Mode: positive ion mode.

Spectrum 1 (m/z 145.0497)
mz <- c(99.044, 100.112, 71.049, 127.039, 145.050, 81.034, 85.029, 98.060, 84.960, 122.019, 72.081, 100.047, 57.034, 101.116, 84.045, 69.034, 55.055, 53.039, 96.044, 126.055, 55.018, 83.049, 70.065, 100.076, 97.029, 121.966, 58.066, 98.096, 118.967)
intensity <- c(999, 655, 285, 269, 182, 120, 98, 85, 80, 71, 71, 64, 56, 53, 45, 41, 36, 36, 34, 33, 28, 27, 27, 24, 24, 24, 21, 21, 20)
Ion formula C6H9O4+; adduct and structure open. Confidence 1.00. tR 0.0 min.
Annotated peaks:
57.034 = C3H5O+ (C3H4O3 lost)
69.034 = C4H5O+ (C2H4O3 lost)
71.049 = C4H7O+ (C2H2O3 lost)
81.034 = C5H5O+ (CH2O2 + H2O lost)
85.029 = C4H5O2+ (C2H4O2 lost)
99.044 = C5H7O2+ (CH2O2 lost)
127.039 = C6H7O3+ (H2O lost)
145.050 = precursor

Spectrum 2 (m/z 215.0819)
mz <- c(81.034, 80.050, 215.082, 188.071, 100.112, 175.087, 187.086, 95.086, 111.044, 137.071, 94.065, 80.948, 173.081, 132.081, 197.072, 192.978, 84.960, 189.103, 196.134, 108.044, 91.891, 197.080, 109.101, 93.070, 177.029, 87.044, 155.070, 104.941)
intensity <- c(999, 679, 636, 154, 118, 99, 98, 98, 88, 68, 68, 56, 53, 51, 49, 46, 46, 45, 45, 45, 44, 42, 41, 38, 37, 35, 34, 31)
Ion formula C12H11N2O2+; adduct and structure open. Confidence 0.98. tR 0.1 min.
Annotated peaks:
80.050 = C5H6N+
81.034 = C5H5O+
94.065 = C6H8N+
108.044 = C6H6NO+
111.044 = C6H7O2+
132.081 = C9H10N+ (C3HNO2 lost)
187.086 = C11H11N2O+ (CO lost)
188.071 = C11H10NO2+ (HCN lost)
197.072 = C12H9N2O+ (H2O lost)
215.082 = precursor

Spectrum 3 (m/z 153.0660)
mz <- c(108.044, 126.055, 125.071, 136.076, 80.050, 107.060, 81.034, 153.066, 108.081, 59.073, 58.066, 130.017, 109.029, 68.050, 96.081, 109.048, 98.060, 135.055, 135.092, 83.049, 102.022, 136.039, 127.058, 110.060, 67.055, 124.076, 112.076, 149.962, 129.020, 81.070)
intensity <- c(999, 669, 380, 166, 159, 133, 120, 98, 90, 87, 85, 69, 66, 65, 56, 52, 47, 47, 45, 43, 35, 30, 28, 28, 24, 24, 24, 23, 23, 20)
Ion C7H9N2O2+, likely [M+H]+ of C7H8N2O2; structure open. Confidence 0.85. tR 0.1 min.
Annotated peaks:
68.050 = C4H6N+ (C3H3NO2 lost)
80.050 = C5H6N+ (C2H3NO2 lost)
81.034 = C5H5O+ (C2H4N2O lost)
83.049 = C5H7O+ (C2H2N2O lost)
98.060 = C5H8NO+ (C2HNO lost)
107.060 = C6H7N2+ (CH2O2 lost)
108.044 = C6H6NO+ (CH3NO lost)
109.029 = C6H5O2+ (CH4N2 lost)
125.071 = C6H9N2O+ (CO lost)
126.055 = C6H8NO2+ (HCN lost)
135.055 = C7H7N2O+ (H2O lost)
153.066 = precursor

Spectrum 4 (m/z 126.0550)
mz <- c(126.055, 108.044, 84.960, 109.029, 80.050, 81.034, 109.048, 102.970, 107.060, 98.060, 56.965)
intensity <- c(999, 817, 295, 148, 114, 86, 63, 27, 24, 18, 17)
Ion C6H8NO2+, likely [M+H]+ of C6H7NO2; structure open. Class: Phenols. Confidence 0.96. tR 0.1 min.
Chance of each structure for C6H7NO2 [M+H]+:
4-aminobenzene-1,3-diol, Nc1ccc(O)cc1O: 0.06
4-Aminocatechol, Nc1ccc(O)c(O)c1: 0.06
3-aminobenzene-1,2-diol, Nc1cccc(O)c1O: 0.06
2-aminobenzene-1,3-diol, Nc1c(O)cccc1O: 0.05
aminohydroquinone, Nc1cc(O)ccc1O: 0.04
none of these: 0.73
Annotated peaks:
80.050 = C5H6N+ (CH2O2 lost)
81.034 = C5H5O+ (CH3NO lost)
108.044 = C6H6NO+ (H2O lost)
109.029 = C6H5O2+ (NH3 lost)
126.055 = precursor

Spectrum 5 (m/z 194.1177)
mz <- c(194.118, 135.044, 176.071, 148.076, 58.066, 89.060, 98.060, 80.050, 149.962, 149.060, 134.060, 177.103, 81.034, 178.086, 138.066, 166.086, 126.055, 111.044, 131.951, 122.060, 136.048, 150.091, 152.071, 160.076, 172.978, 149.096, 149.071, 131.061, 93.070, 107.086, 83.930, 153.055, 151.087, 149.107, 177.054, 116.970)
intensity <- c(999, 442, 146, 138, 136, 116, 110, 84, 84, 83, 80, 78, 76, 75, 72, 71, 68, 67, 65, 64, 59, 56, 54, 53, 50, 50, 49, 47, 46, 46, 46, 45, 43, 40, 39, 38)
Ion formula C11H16NO2+; adduct and structure open. Confidence 0.99. tR 0.1 min.
Chance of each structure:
(3-carboxyphenyl)methyl-trimethylazanium, C[N+](C)(C)Cc1cccc(C(=O)O)c1 as [M]+: 0.21
(4-carboxyphenyl)methyl-trimethylazanium, C[N+](C)(C)Cc1ccc(C(=O)O)cc1 as [M]+: 0.15
1,3-Benzodioxolylbutanamine, CCC(N)Cc1ccc2c(c1)OCO2 as [M+H]+: 0.08
C[N+](C)(C)Cc1ccc2c(c1)OCO2 as [M]+ (in silico): 0.03
none of these: 0.53
Annotated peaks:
58.066 = C3H8N+
80.050 = C5H6N+
81.034 = C5H5O+
93.070 = C7H9+
98.060 = C5H8NO+ (C6H8O lost)
107.086 = C8H11+ (C3H5NO2 lost)
111.044 = C6H7O2+ (C5H9N lost)
122.060 = C7H8NO+ (C4H8O lost)
126.055 = C6H8NO2+ (C5H8 lost)
134.060 = C8H8NO+ (C3H8O lost)
135.044 = C8H7O2+ (C3H9N lost)
148.076 = C9H10NO+ (C2H6O lost)
149.060 = C9H9O2+ (C2H7N lost)
149.096 = C10H13O+ (CH3NO lost)
150.091 = C9H12NO+ (C2H4O lost)
152.071 = C8H10NO2+ (C3H6 lost)
160.076 = C10H10NO+ (CH6O lost)
166.086 = C9H12NO2+ (C2H4 lost)
178.086 = C10H12NO2+ (CH4 lost)
194.118 = precursor

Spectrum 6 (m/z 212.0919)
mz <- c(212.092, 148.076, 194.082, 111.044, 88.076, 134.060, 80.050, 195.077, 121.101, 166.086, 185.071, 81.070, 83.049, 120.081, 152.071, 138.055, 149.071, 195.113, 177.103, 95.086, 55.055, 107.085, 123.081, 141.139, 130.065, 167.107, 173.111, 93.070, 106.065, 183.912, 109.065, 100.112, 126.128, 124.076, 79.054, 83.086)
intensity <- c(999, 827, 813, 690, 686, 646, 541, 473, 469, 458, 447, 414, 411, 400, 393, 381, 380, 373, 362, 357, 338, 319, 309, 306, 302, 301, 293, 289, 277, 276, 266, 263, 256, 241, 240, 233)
Not annotated. tR 0.1 min.

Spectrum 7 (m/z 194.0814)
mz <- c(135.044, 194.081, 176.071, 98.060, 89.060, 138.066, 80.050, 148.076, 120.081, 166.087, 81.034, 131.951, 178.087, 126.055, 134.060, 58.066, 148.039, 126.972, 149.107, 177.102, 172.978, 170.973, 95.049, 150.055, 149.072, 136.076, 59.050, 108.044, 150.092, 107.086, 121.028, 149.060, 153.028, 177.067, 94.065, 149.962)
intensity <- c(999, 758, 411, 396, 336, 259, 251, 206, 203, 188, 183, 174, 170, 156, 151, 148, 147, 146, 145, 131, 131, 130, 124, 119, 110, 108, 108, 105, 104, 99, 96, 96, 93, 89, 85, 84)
Ion formula C10H12NO3+; adduct and structure open. Confidence 0.99. tR 0.1 min.
Annotated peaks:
58.066 = C3H8N+
59.050 = C3H7O+
80.050 = C5H6N+
81.034 = C5H5O+
89.060 = C4H9O2+
94.065 = C6H8N+
95.049 = C6H7O+ (C4H5NO2 lost)
98.060 = C5H8NO+ (C5H4O2 lost)
107.086 = C8H11+ (C2HNO3 lost)
108.044 = C6H6NO+ (C4H6O2 lost)
120.081 = C8H10N+ (C2H2O3 lost)
121.028 = C7H5O2+ (C3H7NO lost)
126.055 = C6H8NO2+ (C4H4O lost)
134.060 = C8H8NO+ (C2H4O2 lost)
135.044 = C8H7O2+ (C2H5NO lost)
136.076 = C8H10NO+ (C2H2O2 lost)
148.039 = C8H6NO2+ (C2H6O lost)
148.076 = C9H10NO+ (CH2O2 lost)
149.060 = C9H9O2+ (CH3NO lost)
150.055 = C8H8NO2+ (C2H4O lost)
150.092 = C9H12NO+ (CO2 lost)
166.087 = C9H12NO2+ (CO lost)
176.071 = C10H10NO2+ (H2O lost)
194.081 = precursor

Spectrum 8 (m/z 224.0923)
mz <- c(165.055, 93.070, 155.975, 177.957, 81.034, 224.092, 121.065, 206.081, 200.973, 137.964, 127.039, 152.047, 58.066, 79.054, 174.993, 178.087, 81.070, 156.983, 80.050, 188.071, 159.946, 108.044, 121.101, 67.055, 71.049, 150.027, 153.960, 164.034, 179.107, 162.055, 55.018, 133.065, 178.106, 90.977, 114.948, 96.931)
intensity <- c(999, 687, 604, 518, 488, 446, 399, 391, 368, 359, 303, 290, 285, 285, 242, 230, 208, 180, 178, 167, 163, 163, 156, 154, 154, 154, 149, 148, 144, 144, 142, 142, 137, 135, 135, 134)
Ion formula C11H14NO4+; adduct and structure open. Confidence 0.98. tR 0.2 min.
Annotated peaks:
55.018 = C3H3O+
58.066 = C3H8N+
67.055 = C5H7+
71.049 = C4H7O+
79.054 = C6H7+
80.050 = C5H6N+
81.034 = C5H5O+
81.070 = C6H9+
93.070 = C7H9+
108.044 = C6H6NO+
121.065 = C8H9O+
121.101 = C9H13+
127.039 = C6H7O3+ (C5H7NO lost)
133.065 = C9H9O+ (C2H5NO3 lost)
152.047 = C8H8O3+•
162.055 = C9H8NO2+ (C2H6O2 lost)
164.034 = C8H6NO3+ (C3H8O lost)
165.055 = C9H9O3+ (C2H5NO lost)
178.087 = C10H12NO2+ (CH2O2 lost)
188.071 = C11H10NO2+ (2 H2O lost)
206.081 = C11H12NO3+ (H2O lost)
224.092 = precursor

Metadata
Organism or sample type: Homo sapiens
Acquired on: Q Exactive
Sample: material: human milk
